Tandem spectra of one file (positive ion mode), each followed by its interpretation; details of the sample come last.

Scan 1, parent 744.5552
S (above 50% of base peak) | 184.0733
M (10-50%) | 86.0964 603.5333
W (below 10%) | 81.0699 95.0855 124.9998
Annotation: Composition C41H79NO8P+; not identified further. Confidence 0.99. tR 325 s.
Annotated peaks: 603.5333 = C39H71O4+; 184.0733 = C5H15NO4P+; 124.9998 = C2H6O4P+; 86.0964 = C5H12N+; 81.0699 = C6H9+

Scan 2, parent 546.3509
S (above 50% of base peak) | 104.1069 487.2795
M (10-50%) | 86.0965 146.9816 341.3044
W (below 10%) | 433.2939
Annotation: Lipid LPC 18:0 (C26H54NO7P, [M+Na]+), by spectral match. tR 326 s.
Annotated peaks: 487.2795 = C23H45NaO7P+ loss of C3H9N; 341.3044 = C21H41O3+; 146.9816 = C2H5NaO4P+; 104.1069 = C5H14NO+; 86.0965 = C5H12N+

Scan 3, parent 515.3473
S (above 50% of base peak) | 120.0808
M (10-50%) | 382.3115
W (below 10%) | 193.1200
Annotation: Ion C30H47N2O5+, likely [M+H]+ of C30H46N2O5; structure open. Confidence 0.94. tR 329 s.
Possible structures for C30H46N2O5 [M+H]+ (probability): 0.11 CCCCCC=CCC=CCCCCCCCC(=O)NC(Cc1ccccc1)C(=O)NC(CO)C(=O)O (in silico); 0.07 CCCCCC=CCC=CCCCCCCCC(=O)NC(CO)C(=O)NC(Cc1ccccc1)C(=O)O (in silico); 0.82 something else
Annotated peaks: 382.3115 = C26H40NO+; 120.0808 = C8H10N+

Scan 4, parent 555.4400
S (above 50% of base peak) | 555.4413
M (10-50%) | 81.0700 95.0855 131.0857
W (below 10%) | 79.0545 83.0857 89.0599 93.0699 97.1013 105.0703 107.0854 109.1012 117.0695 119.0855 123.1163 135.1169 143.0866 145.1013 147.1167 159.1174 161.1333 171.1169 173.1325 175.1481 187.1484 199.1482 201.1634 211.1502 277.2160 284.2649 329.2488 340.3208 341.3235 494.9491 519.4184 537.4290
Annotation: Composition C36H59O4+; not identified further. Confidence 0.95. tR 338 s.
Annotated peaks: 555.4413 = C36H59O4+ (precursor); 537.4290 = C36H57O3+ loss of H2O; 519.4184 = C36H55O2+ loss of 2 H2O; 329.2488 = C22H33O2+; 277.2160 = C18H29O2+; 201.1634 = C15H21+; 199.1482 = C15H19+; 187.1484 = C14H19+; 175.1481 = C13H19+; 173.1325 = C13H17+; 171.1169 = C13H15+; 161.1333 = C12H17+; 159.1174 = C12H15+; 147.1167 = C11H15+; 145.1013 = C11H13+; 135.1169 = C10H15+; 131.0857 = C10H11+; 123.1163 = C9H15+; 119.0855 = C9H11+; 117.0695 = C9H9+; 109.1012 = C8H13+; 107.0854 = C8H11+; 105.0703 = C8H9+; 97.1013 = C7H13+; 95.0855 = C7H11+; 93.0699 = C7H9+; 83.0857 = C6H11+; 81.0700 = C6H9+; 79.0545 = C6H7+

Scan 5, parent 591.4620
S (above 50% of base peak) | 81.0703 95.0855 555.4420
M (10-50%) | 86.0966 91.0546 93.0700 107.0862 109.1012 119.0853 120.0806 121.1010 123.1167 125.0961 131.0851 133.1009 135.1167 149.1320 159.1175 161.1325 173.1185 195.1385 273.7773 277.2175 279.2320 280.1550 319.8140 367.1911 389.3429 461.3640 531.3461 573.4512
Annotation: Level 4: C36H62O6 | [M+H]+. tR 339 s.
Annotated peaks: 573.4512 = C36H61O5+ loss of H2O; 555.4420 = C36H59O4+ loss of 2 H2O; 461.3640 = C29H49O4+; 389.3429 = C26H45O2+; 279.2320 = C18H31O2+; 277.2175 = C18H29O2+; 195.1385 = C12H19O2+; 161.1325 = C12H17+; 159.1175 = C12H15+; 149.1320 = C11H17+; 135.1167 = C10H15+; 133.1009 = C10H13+; 131.0851 = C10H11+; 125.0961 = C8H13O+; 123.1167 = C9H15+; 121.1010 = C9H13+; 119.0853 = C9H11+; 109.1012 = C8H13+; 107.0862 = C8H11+; 95.0855 = C7H11+; 93.0700 = C7H9+; 91.0546 = C7H7+; 81.0703 = C6H9+

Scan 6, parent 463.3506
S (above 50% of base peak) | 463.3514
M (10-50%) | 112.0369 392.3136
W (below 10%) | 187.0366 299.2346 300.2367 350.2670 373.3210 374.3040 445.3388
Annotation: Ion C25H48N2NaO4+, likely [M+Na]+ of C25H48N2O4; structure open. Confidence 0.99. tR 340 s.
Possible structures for C25H48N2O4 [M+Na]+ (probability): 0.07 CCCCCCCCCCCCCCCC(=O)NC(C(=O)NC(C)C(=O)O)C(C)CC (in silico); 0.06 CCCCCCCCCCCCCCCC(=O)NC(CC(C)C)C(=O)NC(C)C(=O)O (in silico); 0.87 something else
Annotated peaks: 463.3514 = C25H48N2NaO4+ (precursor); 445.3388 = C25H46N2NaO3+ loss of H2O; 112.0369 = C3H7NNaO2+

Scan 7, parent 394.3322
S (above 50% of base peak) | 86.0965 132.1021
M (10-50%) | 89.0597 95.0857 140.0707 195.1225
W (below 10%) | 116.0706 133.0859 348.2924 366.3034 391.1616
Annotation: Ion C24H44NO3+, likely [M+H]+ of C24H43NO3; structure open. Confidence 0.94. tR 340 s.
Annotated peaks: 140.0707 = C7H10NO2+; 132.1021 = C6H14NO2+; 116.0706 = C5H10NO2+; 95.0857 = C7H11+; 86.0965 = C5H12N+

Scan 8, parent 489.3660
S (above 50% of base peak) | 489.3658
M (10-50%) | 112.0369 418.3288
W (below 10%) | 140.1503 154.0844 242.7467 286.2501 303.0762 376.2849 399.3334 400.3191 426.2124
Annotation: Ion C27H50N2NaO4+, likely [M+Na]+ of C27H50N2O4; structure open. Confidence 0.99. tR 341 s.
Possible structures for C27H50N2O4 [M+Na]+ (probability): 0.08 CCCCCCCCC=CCCCCCCCC(=O)NC(C(=O)NC(C)C(=O)O)C(C)CC (in silico); 0.92 something else
Annotated peaks: 489.3658 = C27H50N2NaO4+ (precursor); 418.3288 = C24H45NNaO3+ loss of C3H5NO; 399.3334 = C24H44N2NaO+ loss of C3H6O3; 376.2849 = C23H38NO3+; 286.2501 = C18H33NNa+; 154.0844 = C6H13NNaO2+; 112.0369 = C3H7NNaO2+

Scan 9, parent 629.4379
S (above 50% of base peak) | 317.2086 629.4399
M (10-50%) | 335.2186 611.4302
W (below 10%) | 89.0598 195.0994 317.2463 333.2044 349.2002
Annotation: Ion C36H62NaO7+, likely [M+Na]+ of C36H62O7; structure open. Confidence 0.84. tR 342 s.
Annotated peaks: 629.4399 = C36H62NaO7+ (precursor); 611.4302 = C36H60NaO6+ loss of H2O; 335.2186 = C18H32NaO4+; 317.2086 = C18H30NaO3+; 195.0994 = C9H16NaO3+

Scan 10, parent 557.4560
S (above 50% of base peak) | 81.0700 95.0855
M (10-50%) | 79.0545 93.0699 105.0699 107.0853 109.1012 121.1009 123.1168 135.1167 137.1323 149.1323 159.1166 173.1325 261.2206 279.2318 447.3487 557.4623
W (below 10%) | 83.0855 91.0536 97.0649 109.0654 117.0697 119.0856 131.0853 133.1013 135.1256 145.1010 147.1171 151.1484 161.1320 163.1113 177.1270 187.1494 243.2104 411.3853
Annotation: Composition C36H61O4+; not identified further. Confidence 1.00. tR 346 s.
Annotated peaks: 557.4623 = C36H61O4+ (precursor); 447.3487 = C28H47O4+; 279.2318 = C18H31O2+; 261.2206 = C18H29O+; 243.2104 = C18H27+; 177.1270 = C12H17O+; 173.1325 = C13H17+; 161.1320 = C12H17+; 159.1166 = C12H15+; 151.1484 = C11H19+; 149.1323 = C11H17+; 147.1171 = C11H15+; 145.1010 = C11H13+; 137.1323 = C10H17+; 135.1167 = C10H15+; 133.1013 = C10H13+; 131.0853 = C10H11+; 123.1168 = C9H15+; 121.1009 = C9H13+; 119.0856 = C9H11+; 117.0697 = C9H9+; 109.1012 = C8H13+; 107.0853 = C8H11+; 105.0699 = C8H9+; 95.0855 = C7H11+; 93.0699 = C7H9+; 83.0855 = C6H11+; 81.0700 = C6H9+; 79.0545 = C6H7+

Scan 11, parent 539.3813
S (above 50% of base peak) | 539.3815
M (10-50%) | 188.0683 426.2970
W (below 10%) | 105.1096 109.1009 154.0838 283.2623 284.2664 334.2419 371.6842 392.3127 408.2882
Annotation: Ion C31H52N2NaO4+, likely [M+Na]+ of C31H52N2O4; structure open. Confidence 0.99. tR 347 s.
Possible structures for C31H52N2O4 [M+Na]+ (probability): 0.05 CCCCCCCCCCCCCCCC(=O)NC(C(=O)NC(Cc1ccccc1)C(=O)O)C(C)CC (in silico); 0.03 CCCCCCCCCCCCCCCC(=O)NC(CC(C)C)C(=O)NC(Cc1ccccc1)C(=O)O (in silico); 0.03 CCCCCCCCCCCCCCCC(=O)NC(Cc1ccccc1)C(=O)NC(CC(C)C)C(=O)O (in silico); 0.89 something else
Annotated peaks: 539.3815 = C31H52N2NaO4+ (precursor); 426.2970 = C25H41NNaO3+; 408.2882 = C25H39NNaO2+; 392.3127 = C22H43NNaO3+; 283.2623 = C18H35O2+; 188.0683 = C9H11NNaO2+; 154.0838 = C6H13NNaO2+; 109.1009 = C8H13+

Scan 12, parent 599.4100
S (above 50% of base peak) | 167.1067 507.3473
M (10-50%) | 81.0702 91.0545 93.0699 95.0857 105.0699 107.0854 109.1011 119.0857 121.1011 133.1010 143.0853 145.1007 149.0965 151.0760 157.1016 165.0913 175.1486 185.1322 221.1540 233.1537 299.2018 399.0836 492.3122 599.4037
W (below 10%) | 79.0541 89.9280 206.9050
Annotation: Composition C40H55O4+; not identified further. Confidence 0.93. tR 354 s.
Annotated peaks: 599.4037 = C40H55O4+ (precursor); 507.3473 = C33H47O4+ loss of C7H8; 299.2018 = C20H27O2+; 233.1537 = C15H21O2+; 221.1540 = C14H21O2+; 185.1322 = C14H17+; 175.1486 = C13H19+; 167.1067 = C10H15O2+; 165.0913 = C10H13O2+; 157.1016 = C12H13+; 151.0760 = C9H11O2+; 149.0965 = C10H13O+; 145.1007 = C11H13+; 143.0853 = C11H11+; 133.1010 = C10H13+; 121.1011 = C9H13+; 119.0857 = C9H11+; 109.1011 = C8H13+; 107.0854 = C8H11+; 105.0699 = C8H9+; 95.0857 = C7H11+; 93.0699 = C7H9+; 91.0545 = C7H7+; 81.0702 = C6H9+; 79.0541 = C6H7+

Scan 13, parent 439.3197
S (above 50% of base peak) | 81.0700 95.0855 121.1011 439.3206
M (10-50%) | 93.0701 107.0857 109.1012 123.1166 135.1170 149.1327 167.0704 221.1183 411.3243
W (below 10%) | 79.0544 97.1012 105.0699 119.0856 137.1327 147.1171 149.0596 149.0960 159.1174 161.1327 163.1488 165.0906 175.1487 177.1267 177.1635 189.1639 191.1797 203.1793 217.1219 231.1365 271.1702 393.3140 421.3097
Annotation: Composition C29H43O3+; not identified further. Class: Prenol lipids. Confidence 1.00. tR 356 s.
Annotated peaks: 439.3206 = C29H43O3+ (precursor); 421.3097 = C29H41O2+ loss of H2O; 411.3243 = C28H43O2+ loss of CO; 393.3140 = C28H41O+ loss of CH2O2; 271.1702 = C18H23O2+; 221.1183 = C13H17O3+; 217.1219 = C14H17O2+; 203.1793 = C15H23+; 191.1797 = C14H23+; 189.1639 = C14H21+; 177.1635 = C13H21+; 177.1267 = C12H17O+; 175.1487 = C13H19+; 167.0704 = C9H11O3+; 165.0906 = C10H13O2+; 163.1488 = C12H19+; 161.1327 = C12H17+; 159.1174 = C12H15+; 149.1327 = C11H17+; 149.0960 = C10H13O+; 149.0596 = C9H9O2+; 147.1171 = C11H15+; 137.1327 = C10H17+; 135.1170 = C10H15+; 123.1166 = C9H15+; 121.1011 = C9H13+; 119.0856 = C9H11+; 109.1012 = C8H13+; 107.0857 = C8H11+; 105.0699 = C8H9+; 97.1012 = C7H13+; 95.0855 = C7H11+; 93.0701 = C7H9+; 81.0700 = C6H9+; 79.0544 = C6H7+

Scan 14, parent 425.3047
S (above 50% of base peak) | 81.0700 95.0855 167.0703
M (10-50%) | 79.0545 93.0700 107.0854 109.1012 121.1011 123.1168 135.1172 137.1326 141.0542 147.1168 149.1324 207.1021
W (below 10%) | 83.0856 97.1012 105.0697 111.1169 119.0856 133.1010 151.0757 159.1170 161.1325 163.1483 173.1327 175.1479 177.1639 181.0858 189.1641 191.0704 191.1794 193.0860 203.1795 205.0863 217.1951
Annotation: Ion C28H41O3+, likely [M+H]+ of C28H40O3; structure open. Confidence 0.91. tR 357 s.
Possible structures for C28H40O3 [M+H]+ (probability): 0.45 COC1=CC(=O)C(C)=C(CC=C(C)CCC=C(C)CCC=C(C)CCC=C(C)C)C1=O; 0.03 COC1=CC(=O)C(CC=C(C)CCC=C(C)CCC=C(C)CCC=C(C)C)=C(C)C1=O (in silico); 0.52 something else
Annotated peaks: 207.1021 = C12H15O3+; 203.1795 = C15H23+; 191.0704 = C11H11O3+; 189.1641 = C14H21+; 181.0858 = C10H13O3+; 177.1639 = C13H21+; 175.1479 = C13H19+; 167.0703 = C9H11O3+; 163.1483 = C12H19+; 161.1325 = C12H17+; 159.1170 = C12H15+; 149.1324 = C11H17+; 147.1168 = C11H15+; 141.0542 = C7H9O3+; 137.1326 = C10H17+; 135.1172 = C10H15+; 133.1010 = C10H13+; 123.1168 = C9H15+; 121.1011 = C9H13+; 119.0856 = C9H11+; 109.1012 = C8H13+; 107.0854 = C8H11+; 105.0697 = C8H9+; 97.1012 = C7H13+; 95.0855 = C7H11+; 93.0700 = C7H9+; 83.0856 = C6H11+; 81.0700 = C6H9+; 79.0545 = C6H7+

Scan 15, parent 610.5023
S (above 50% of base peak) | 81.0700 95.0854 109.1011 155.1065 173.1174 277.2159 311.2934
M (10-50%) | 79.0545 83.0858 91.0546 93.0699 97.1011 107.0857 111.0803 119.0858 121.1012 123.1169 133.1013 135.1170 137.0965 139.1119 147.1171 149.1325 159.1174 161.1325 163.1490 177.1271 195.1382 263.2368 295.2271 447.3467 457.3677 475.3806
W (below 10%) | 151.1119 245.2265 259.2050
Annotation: Ion C36H68NO6+, likely [M+NH4]+ of C36H64O6; structure open. Confidence 0.96. tR 359 s.
Annotated peaks: 311.2934 = C20H39O2+; 295.2271 = C18H31O3+; 277.2159 = C18H29O2+; 263.2368 = C18H31O+; 259.2050 = C18H27O+; 245.2265 = C18H29+; 195.1382 = C12H19O2+; 177.1271 = C12H17O+; 173.1174 = C9H17O3+; 163.1490 = C12H19+; 161.1325 = C12H17+; 159.1174 = C12H15+; 155.1065 = C9H15O2+; 151.1119 = C10H15O+; 149.1325 = C11H17+; 147.1171 = C11H15+; 139.1119 = C9H15O+; 137.0965 = C9H13O+; 135.1170 = C10H15+; 133.1013 = C10H13+; 123.1169 = C9H15+; 121.1012 = C9H13+; 119.0858 = C9H11+; 111.0803 = C7H11O+; 109.1011 = C8H13+; 107.0857 = C8H11+; 97.1011 = C7H13+; 95.0854 = C7H11+; 93.0699 = C7H9+; 91.0546 = C7H7+; 83.0858 = C6H11+; 81.0700 = C6H9+; 79.0545 = C6H7+

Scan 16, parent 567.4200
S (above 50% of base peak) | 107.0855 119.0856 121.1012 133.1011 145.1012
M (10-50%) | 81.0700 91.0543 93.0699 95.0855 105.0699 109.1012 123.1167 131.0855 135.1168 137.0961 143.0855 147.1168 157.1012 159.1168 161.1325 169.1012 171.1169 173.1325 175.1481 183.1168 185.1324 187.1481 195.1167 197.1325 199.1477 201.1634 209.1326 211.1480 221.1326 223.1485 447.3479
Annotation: Ion C40H55O2+, likely [M+H]+ of C40H54O2; structure open. Confidence 0.85. tR 360 s.
Possible structures for C40H54O2 [M+H]+ (probability): 0.11 Diatoxanthin, CC(C#CC1=C(C)CC(O)CC1(C)C)=CC=CC(C)=CC=CC=C(C)C=CC=C(C)C=CC1=C(C)CC(O)CC1(C)C; 0.89 something else
Annotated peaks: 223.1485 = C17H19+; 221.1326 = C17H17+; 211.1480 = C16H19+; 209.1326 = C16H17+; 201.1634 = C15H21+; 199.1477 = C15H19+; 197.1325 = C15H17+; 195.1167 = C15H15+; 187.1481 = C14H19+; 185.1324 = C14H17+; 183.1168 = C14H15+; 175.1481 = C13H19+; 173.1325 = C13H17+; 171.1169 = C13H15+; 169.1012 = C13H13+; 161.1325 = C12H17+; 159.1168 = C12H15+; 157.1012 = C12H13+; 147.1168 = C11H15+; 145.1012 = C11H13+; 143.0855 = C11H11+; 137.0961 = C9H13O+; 135.1168 = C10H15+; 133.1011 = C10H13+; 131.0855 = C10H11+; 123.1167 = C9H15+; 121.1012 = C9H13+; 119.0856 = C9H11+; 109.1012 = C8H13+; 107.0855 = C8H11+; 105.0699 = C8H9+; 95.0855 = C7H11+; 93.0699 = C7H9+; 91.0543 = C7H7+; 81.0700 = C6H9+

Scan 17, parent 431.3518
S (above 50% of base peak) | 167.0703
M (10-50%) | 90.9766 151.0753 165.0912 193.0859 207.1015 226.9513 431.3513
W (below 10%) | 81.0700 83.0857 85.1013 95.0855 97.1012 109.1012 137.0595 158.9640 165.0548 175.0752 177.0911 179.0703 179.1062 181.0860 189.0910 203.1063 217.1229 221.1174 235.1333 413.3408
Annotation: Composition C28H47O3+; not identified further. Confidence 0.99. tR 393 s.
Annotated peaks: 431.3513 = C28H47O3+ (precursor); 413.3408 = C28H45O2+ loss of H2O; 221.1174 = C13H17O3+; 217.1229 = C14H17O2+; 207.1015 = C12H15O3+; 203.1063 = C13H15O2+; 193.0859 = C11H13O3+; 189.0910 = C12H13O2+; 181.0860 = C10H13O3+; 179.0703 = C10H11O3+; 177.0911 = C11H13O2+; 167.0703 = C9H11O3+; 165.0912 = C10H13O2+; 165.0548 = C9H9O3+; 151.0753 = C9H11O2+; 137.0595 = C8H9O2+; 97.1012 = C7H13+; 95.0855 = C7H11+; 85.1013 = C6H13+; 83.0857 = C6H11+; 81.0700 = C6H9+

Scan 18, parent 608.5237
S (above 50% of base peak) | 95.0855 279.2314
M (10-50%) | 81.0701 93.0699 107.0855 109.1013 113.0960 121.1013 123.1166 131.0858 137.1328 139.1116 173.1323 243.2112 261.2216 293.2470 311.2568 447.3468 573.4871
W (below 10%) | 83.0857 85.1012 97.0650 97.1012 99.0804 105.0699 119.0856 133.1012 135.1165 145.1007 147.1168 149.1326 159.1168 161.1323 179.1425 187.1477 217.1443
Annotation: Ion C37H70NO5+, likely [M+NH4]+ of C37H66O5; structure open. Confidence 0.93. tR 401 s.
Annotated peaks: 573.4871 = C37H65O4+ loss of H2O + NH3; 311.2568 = C19H35O3+; 293.2470 = C19H33O2+; 279.2314 = C18H31O2+; 261.2216 = C18H29O+; 243.2112 = C18H27+; 217.1443 = C11H21O4+; 187.1477 = C14H19+; 179.1425 = C12H19O+; 173.1323 = C13H17+; 161.1323 = C12H17+; 159.1168 = C12H15+; 149.1326 = C11H17+; 147.1168 = C11H15+; 145.1007 = C11H13+; 139.1116 = C9H15O+; 137.1328 = C10H17+; 135.1165 = C10H15+; 133.1012 = C10H13+; 131.0858 = C10H11+; 123.1166 = C9H15+; 121.1013 = C9H13+; 119.0856 = C9H11+; 113.0960 = C7H13O+; 109.1013 = C8H13+; 107.0855 = C8H11+; 105.0699 = C8H9+; 99.0804 = C6H11O+; 97.1012 = C7H13+; 97.0650 = C6H9O+; 95.0855 = C7H11+; 93.0699 = C7H9+; 83.0857 = C6H11+; 81.0701 = C6H9+

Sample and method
Sample origin: Zea mays, Bacillus subtilis
Mass spectrometer: Q-Exactive
Preparation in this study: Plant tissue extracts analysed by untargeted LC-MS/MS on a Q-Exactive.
Time: time point T2
Material: seed
Title: Corn Time Laps II
Tags: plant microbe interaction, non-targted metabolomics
